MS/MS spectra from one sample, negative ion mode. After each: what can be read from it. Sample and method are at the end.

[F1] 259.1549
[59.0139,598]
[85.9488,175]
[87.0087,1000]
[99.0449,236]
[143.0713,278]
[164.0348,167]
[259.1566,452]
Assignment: Ion formula C13H23O5-; adduct and structure open. Retention time: 18.5 min. CE 30.

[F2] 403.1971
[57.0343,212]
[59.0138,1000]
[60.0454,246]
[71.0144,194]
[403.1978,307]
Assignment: Ion formula C19H31O9-; adduct and structure open. Retention time: 18.5 min. CE 30.

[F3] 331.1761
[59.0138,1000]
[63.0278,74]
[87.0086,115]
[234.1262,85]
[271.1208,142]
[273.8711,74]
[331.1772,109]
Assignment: Ion formula C16H27O7-; adduct and structure open. Retention time: 18.5 min. CE 30.

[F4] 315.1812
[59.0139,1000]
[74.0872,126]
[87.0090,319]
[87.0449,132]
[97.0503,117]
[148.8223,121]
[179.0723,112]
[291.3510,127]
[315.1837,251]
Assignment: Ion formula C16H27O6-; adduct and structure open. Retention time: 18.5 min. CE 30.

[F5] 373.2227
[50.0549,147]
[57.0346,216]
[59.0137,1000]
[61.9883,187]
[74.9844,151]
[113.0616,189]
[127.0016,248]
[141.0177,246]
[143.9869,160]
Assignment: Ion formula C19H33O7-; adduct and structure open. This ion alone may not settle the call. Retention time: 18.5 min. CE 30.

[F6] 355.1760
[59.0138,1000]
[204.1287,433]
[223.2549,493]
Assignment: Ion formula C18H27O7-; adduct and structure open. This ion alone may not settle the call. Retention time: 18.5 min. CE 30.

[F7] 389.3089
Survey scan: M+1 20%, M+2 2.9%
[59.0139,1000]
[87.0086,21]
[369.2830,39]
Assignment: Level 4: C22H46O3S | [M-H]-. Retention time: 18.5 min. CE 30.

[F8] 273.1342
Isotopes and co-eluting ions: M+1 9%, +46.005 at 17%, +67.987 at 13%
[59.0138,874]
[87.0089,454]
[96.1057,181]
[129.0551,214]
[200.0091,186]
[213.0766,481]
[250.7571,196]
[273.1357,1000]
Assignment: Ion formula C13H21O6-; adduct and structure open. Retention time: 18.5 min. CE 30.

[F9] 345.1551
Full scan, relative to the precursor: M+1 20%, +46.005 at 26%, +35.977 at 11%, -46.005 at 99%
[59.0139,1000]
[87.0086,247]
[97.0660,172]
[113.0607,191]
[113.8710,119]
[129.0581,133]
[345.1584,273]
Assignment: Ion formula C16H25O8-; adduct and structure open. Retention time: 18.5 min. CE 30.

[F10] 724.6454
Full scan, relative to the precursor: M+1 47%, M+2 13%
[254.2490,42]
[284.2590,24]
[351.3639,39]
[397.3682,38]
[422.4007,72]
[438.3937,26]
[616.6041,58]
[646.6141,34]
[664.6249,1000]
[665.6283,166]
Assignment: C44H86NO6-; most likely C42H83NO4 as [M+CH3COO]-. No structure assigned. Class: Sphingolipids. Retention time: 18.5 min. CE 30.

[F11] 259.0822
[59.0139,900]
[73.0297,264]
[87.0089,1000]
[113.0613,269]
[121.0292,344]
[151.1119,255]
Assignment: Ion formula C11H15O7-; adduct and structure open. Retention time: 18.5 min. CE 30.

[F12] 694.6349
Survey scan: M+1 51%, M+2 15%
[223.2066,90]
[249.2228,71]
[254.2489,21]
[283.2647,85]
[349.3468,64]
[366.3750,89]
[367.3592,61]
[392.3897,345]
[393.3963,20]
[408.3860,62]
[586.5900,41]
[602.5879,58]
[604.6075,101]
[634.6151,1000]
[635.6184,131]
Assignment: C43H84NO5-; most likely C41H81NO3 as [M+CH3COO]-. No structure assigned. Class: Sphingolipids. Retention time: 18.5 min. CE 30.

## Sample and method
Sample origin: Caenorhabditis elegans
MS platform: Thermo Orbitrap ID-X Tribrid
Sample: material: whole worms (day 1 adults); genotype: osm-8(dr170) mutant; medium: NGM plates with OP50, 51 mM NaCl; time: day 1 adult; method: negative mode lipidomics, C18; chromatography: Reversed phase; Thermo Accucore Vanquish C18+ UHPLC (100 x 2.1mm, 1.5um)
Title: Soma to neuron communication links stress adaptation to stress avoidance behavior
